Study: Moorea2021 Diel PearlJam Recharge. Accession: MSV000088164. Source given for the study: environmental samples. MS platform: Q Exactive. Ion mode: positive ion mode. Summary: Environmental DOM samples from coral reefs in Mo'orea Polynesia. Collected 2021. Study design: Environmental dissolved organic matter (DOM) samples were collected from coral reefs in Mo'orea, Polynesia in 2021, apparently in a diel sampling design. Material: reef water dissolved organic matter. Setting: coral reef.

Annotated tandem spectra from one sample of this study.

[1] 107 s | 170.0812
mz:170.082 ab:100 [precursor]
mz:138.055 ab:90 [C7H8NO2+ (loss of CH4O)]
mz:110.060 ab:64 [C6H8NO+ (loss of C2H4O2)]
mz:156.066 ab:17
mz:82.065 ab:13 [C5H8N+ (loss of C3H4O3)]
mz:152.071 ab:8 [C8H10NO2+ (loss of H2O)]
mz:128.071 ab:6 [C6H10NO2+ (loss of C2H2O)]
mz:96.045 ab:5 [C5H6NO+ (loss of C3H6O2)]
mz:112.076 ab:4
mz:142.087 ab:4
mz:124.076 ab:4
mz:111.044 ab:3 [C6H7O2+ (loss of C2H5NO)]
mz:84.081 ab:2
mz:95.049 ab:2
mz:152.107 ab:2
mz:128.971 ab:2
mz:100.076 ab:2
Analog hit: N-Acetyl-D-Mannosamine | CC(=O)NC(C=O)C(O)C(O)C(O)CO | [M+H-2H2O]+ | delta -15.9949 | -O. That gives C8H12NO3+. The scaffold is a hypothesis.

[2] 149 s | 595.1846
mz:595.185 ab:100 [precursor]
mz:299.111 ab:22 [C12H20NaO7+]
mz:461.161 ab:13
mz:201.074 ab:11 [C7H14NaO5+]
mz:479.173 ab:5 [C18H32NaO13+]
mz:389.142 ab:5 [C15H26NaO10+]
mz:347.131 ab:4 [C13H24NaO9+]
mz:359.132 ab:3 [C14H24NaO9+]
mz:257.100 ab:2 [C10H18NaO6+]
mz:329.120 ab:2 [C13H22NaO8+]
mz:431.155 ab:2 [C19H27O11+]
mz:111.044 ab:1 [C6H7O2+]
mz:75.027 ab:1
C22H36NaO17+; most likely C22H36O17 as [M+Na]+. No structure assigned. Class: Organooxygen compounds. Confidence 0.96.

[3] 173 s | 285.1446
mz:285.143 ab:100 [precursor]
mz:167.071 ab:100 [C9H11O3+]
mz:152.071 ab:48 [C8H10NO2+]
mz:194.081 ab:44 [C10H12NO3+ (loss of C3H9NO2)]
mz:166.087 ab:35 [C9H12NO2+]
mz:226.107 ab:33 [C11H16NO4+ (loss of C2H5NO)]
mz:268.118 ab:29 [C13H18NO5+ (loss of NH3)]
mz:107.049 ab:28 [C7H7O+]
mz:267.135 ab:28 [C13H19N2O4+ (loss of H2O)]
mz:193.099 ab:24
mz:211.109 ab:21
mz:124.076 ab:20 [C7H10NO+]
mz:253.119 ab:19 [C12H17N2O4+ (loss of CH4O)]
mz:110.060 ab:19 [C6H8NO+]
mz:140.070 ab:18 [C7H10NO2+]
mz:203.107 ab:17
mz:184.096 ab:17 [C9H14NO3+]
mz:126.055 ab:14 [C6H8NO2+]
mz:119.086 ab:14 [C9H11+]
mz:221.081 ab:13 [C12H13O4+ (loss of CH8N2O)]
mz:139.076 ab:13 [C8H11O2+]
mz:267.087 ab:13
Composition C13H21N2O5+; not identified further. Confidence 0.99.

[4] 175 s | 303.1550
mz:285.145 ab:100 [C13H21N2O5+ (loss of H2O)]
mz:167.071 ab:45 [C9H11O3+]
mz:152.071 ab:39 [C8H10NO2+]
mz:226.107 ab:31 [C11H16NO4+ (loss of C2H7NO2)]
mz:194.081 ab:29 [C10H12NO3+]
mz:166.086 ab:26 [C9H12NO2+]
mz:184.097 ab:24 [C9H14NO3+]
mz:271.129 ab:20 [C12H19N2O5+ (loss of CH4O)]
mz:134.060 ab:14 [C8H8NO+]
mz:124.076 ab:13 [C7H10NO+]
mz:193.098 ab:13 [C10H13N2O2+]
mz:211.109 ab:12 [C10H15N2O3+ (loss of C3H8O3)]
mz:139.075 ab:11 [C8H11O2+]
mz:110.060 ab:11 [C6H8NO+]
mz:229.119 ab:10 [C10H17N2O4+ (loss of C3H6O2)]
mz:253.119 ab:10 [C12H17N2O4+ (loss of CH6O2)]
mz:135.044 ab:9 [C8H7O2+]
mz:109.065 ab:9 [C7H9O+]
mz:107.049 ab:9 [C7H7O+]
mz:286.098 ab:9
mz:128.070 ab:8 [C6H10NO2+]
mz:102.055 ab:7 [C4H8NO2+]
C13H23N2O6+; most likely C13H22N2O6 as [M+H]+. No structure assigned. Confidence 0.84.

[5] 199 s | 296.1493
mz:296.150 ab:100 [precursor]
mz:250.144 ab:27 [C14H20NO3+ (loss of CH2O2)]
mz:110.060 ab:22 [C6H8NO+]
mz:165.091 ab:15 [C10H13O2+]
mz:149.096 ab:15 [C10H13O+]
mz:263.952 ab:14
mz:238.108 ab:10 [C12H16NO4+ (loss of C3H6O)]
mz:191.107 ab:9 [C12H15O2+]
mz:251.147 ab:9
mz:278.103 ab:9
mz:169.074 ab:9 [C8H11NO3+•]
mz:278.139 ab:8 [C15H20NO4+ (loss of H2O)]
mz:192.102 ab:8 [C11H14NO2+]
mz:208.134 ab:8 [C12H18NO2+ (loss of C3H4O3)]
mz:279.136 ab:6
mz:232.134 ab:4 [C14H18NO2+ (loss of CH2O2 + H2O)]
mz:250.106 ab:4
mz:178.086 ab:4 [C10H12NO2+]
mz:235.957 ab:4
mz:160.076 ab:4 [C10H10NO+]
mz:223.133 ab:4 [C13H19O3+ (loss of C2H3NO2)]
mz:254.139 ab:3 [C13H20NO4+ (loss of C2H2O)]
C15H22NO5+; most likely C15H21NO5 as [M+H]+. No structure assigned. Confidence 0.85.

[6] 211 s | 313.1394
mz:313.139 ab:100 [precursor]
mz:167.070 ab:87 [C9H11O3+]
mz:152.071 ab:32 [C8H10NO2+]
mz:107.049 ab:29 [C7H7O+]
mz:135.044 ab:25 [C8H7O2+]
mz:296.115 ab:25
mz:140.071 ab:24 [C7H10NO2+]
mz:281.114 ab:21 [C13H17N2O5+ (loss of CH4O)]
mz:239.102 ab:19 [C11H15N2O4+ (loss of C3H6O2)]
mz:295.124 ab:18
mz:268.119 ab:18 [C13H18NO5+ (loss of CH3NO)]
mz:80.050 ab:17 [C5H6N+]
mz:226.108 ab:16 [C11H16NO4+ (loss of C3H5NO2)]
mz:122.060 ab:15 [C7H8NO+]
mz:194.082 ab:15 [C10H12NO3+]
mz:141.055 ab:14 [C7H9O3+]
mz:250.107 ab:14 [C13H16NO4+ (loss of CH5NO2)]
mz:249.112 ab:14
mz:222.076 ab:13 [C11H12NO4+ (loss of C3H9NO2)]
mz:153.055 ab:12 [C8H9O3+]
mz:166.086 ab:12 [C9H12NO2+]
mz:203.107 ab:11 [C13H15O2+]
Composition C14H21N2O6+; not identified further. Confidence 0.99.

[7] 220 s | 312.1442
mz:312.145 ab:100 [precursor]
mz:266.139 ab:34 [C14H20NO4+ (loss of CH2O2)]
mz:207.101 ab:22 [C12H15O3+]
mz:175.075 ab:21 [C11H11O2+]
mz:280.118 ab:19 [C14H18NO5+ (loss of CH4O)]
mz:294.134 ab:15 [C15H20NO5+ (loss of H2O)]
mz:234.113 ab:12 [C13H16NO3+ (loss of C2H6O3)]
mz:262.107 ab:11 [C14H16NO4+ (loss of CH6O2)]
mz:206.118 ab:9 [C12H16NO2+]
mz:295.123 ab:9
mz:294.098 ab:8
mz:202.086 ab:7 [C12H12NO2+]
mz:238.107 ab:7
mz:165.091 ab:7 [C10H13O2+]
mz:147.080 ab:6 [C10H11O+]
mz:248.092 ab:6 [C13H14NO4+ (loss of C2H8O2)]
mz:85.065 ab:6 [C5H9O+]
mz:192.101 ab:6 [C11H14NO2+]
mz:174.091 ab:6 [C11H12NO+]
mz:277.109 ab:6
mz:276.124 ab:5 [C15H18NO4+ (loss of 2 H2O)]
mz:105.070 ab:5 [C8H9+]
C15H22NO6+; most likely C15H21NO6 as [M+H]+. No structure assigned. Confidence 0.88.
Candidates for C15H21NO6 [M+H]+, with the chance of each: Domoic acid, CC(=CC=CC(C)C(=O)O)C1CNC(C(=O)O)C1CC(=O)O 0.21; other 0.79

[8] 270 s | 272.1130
mz:149.024 ab:100 [C8H5O3+]
mz:89.060 ab:46 [C4H9O2+]
mz:107.070 ab:38 [C4H11O3+]
mz:193.050 ab:11 [C10H9O4+ (loss of C2H9NO2)]
mz:237.076 ab:7 [C12H13O5+ (loss of H2O + NH3)]
mz:255.123 ab:4
mz:237.112 ab:3
mz:219.102 ab:3
Composition C12H18NO6+; not identified further. Class: Benzene and substituted derivatives. Confidence 1.00.

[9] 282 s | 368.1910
mz:173.081 ab:100 [C8H13O4+]
mz:217.107 ab:94 [C10H17O5+]
mz:333.156 ab:79
mz:117.055 ab:66 [C5H9O3+]
mz:111.044 ab:55 [C6H7O2+]
mz:155.070 ab:53 [C8H11O3+]
mz:273.134 ab:25 [C13H21O6+ (loss of C2H9NO3)]
mz:129.055 ab:25 [C6H9O3+]
mz:185.081 ab:22 [C9H13O4+]
mz:245.102 ab:17
mz:101.060 ab:14 [C5H9O2+]
mz:351.145 ab:13
mz:83.049 ab:11 [C5H7O+]
mz:87.044 ab:11 [C4H7O2+]
mz:199.097 ab:7 [C10H15O4+]
mz:287.128 ab:7
mz:147.065 ab:6 [C6H11O4+]
mz:315.122 ab:6
mz:227.089 ab:5
mz:289.127 ab:5
mz:315.159 ab:4
mz:89.060 ab:4 [C4H9O2+]
C15H30NO9+; most likely C15H26O9 as [M+NH4]+. No structure assigned. Class: Glycerolipids. Confidence 0.98.

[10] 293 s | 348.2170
mz:348.217 ab:100 [precursor]
mz:316.191 ab:38 [C19H26NO3+ (loss of CH4O)]
mz:89.060 ab:11
mz:133.086 ab:5
mz:313.129 ab:4
mz:295.118 ab:4
mz:205.988 ab:4
mz:124.112 ab:4 [C8H14N+]
mz:288.030 ab:3
mz:235.096 ab:3 [C13H15O4+]
mz:267.123 ab:3
mz:259.999 ab:3
mz:100.112 ab:2 [C6H14N+]
mz:175.977 ab:2
mz:272.034 ab:2
mz:253.107 ab:2
mz:111.044 ab:2 [C6H7O2+]
mz:263.091 ab:2
mz:285.133 ab:2
mz:281.103 ab:2
mz:217.086 ab:2 [C13H13O3+]
mz:207.102 ab:2 [C12H15O3+]
Composition C20H30NO4+; not identified further. Confidence 0.99.

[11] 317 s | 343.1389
mz:281.102 ab:100 [C14H17O6+ (loss of C2H6O2)]
mz:255.086 ab:37 [C12H15O6+ (loss of C4H8O2)]
mz:149.023 ab:28 [C8H5O3+]
mz:193.050 ab:26 [C10H9O4+]
mz:249.149 ab:7
mz:233.117 ab:6 [C14H17O3+]
mz:237.075 ab:6 [C12H13O5+]
mz:165.091 ab:5 [C10H13O2+]
mz:251.128 ab:4 [C14H19O4+ (loss of C2H4O4)]
mz:147.081 ab:4 [C10H11O+]
mz:119.086 ab:4 [C9H11+]
mz:205.123 ab:4
mz:193.086 ab:3
mz:191.107 ab:3
mz:294.171 ab:3
mz:209.117 ab:3
mz:187.112 ab:3
mz:145.101 ab:3
mz:149.096 ab:2
mz:210.150 ab:2
mz:289.181 ab:2
mz:100.112 ab:2
Composition C16H23O8+; not identified further. Class: Benzene and substituted derivatives. Confidence 0.99.

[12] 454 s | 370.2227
mz:335.185 ab:100 [C19H27O5+ (loss of H2O + NH3)]
mz:353.159 ab:20
mz:353.195 ab:19
mz:317.174 ab:17 [C19H25O4+ (loss of 2 H2O + NH3)]
mz:289.179 ab:15 [C18H25O3+ (loss of CH7NO3)]
mz:233.118 ab:15
mz:307.154 ab:14 [C17H23O5+ (loss of C2H9NO)]
mz:149.096 ab:12 [C10H13O+]
mz:271.169 ab:12 [C18H23O2+ (loss of CH9NO4)]
mz:251.128 ab:11 [C14H19O4+]
mz:307.190 ab:10 [C18H27O4+ (loss of CH5NO2)]
mz:205.123 ab:10 [C13H17O2+]
mz:335.149 ab:10
mz:187.112 ab:9 [C13H15O+]
mz:95.049 ab:9 [C6H7O+]
mz:289.143 ab:8 [C17H21O4+ (loss of C2H11NO2)]
mz:293.137 ab:7
mz:215.106 ab:7
mz:275.164 ab:7 [C17H23O3+ (loss of C2H9NO3)]
mz:207.138 ab:7 [C13H19O2+]
mz:229.122 ab:7
mz:275.132 ab:6
C19H32NO6+; most likely C19H28O6 as [M+NH4]+. No structure assigned. Confidence 0.95.
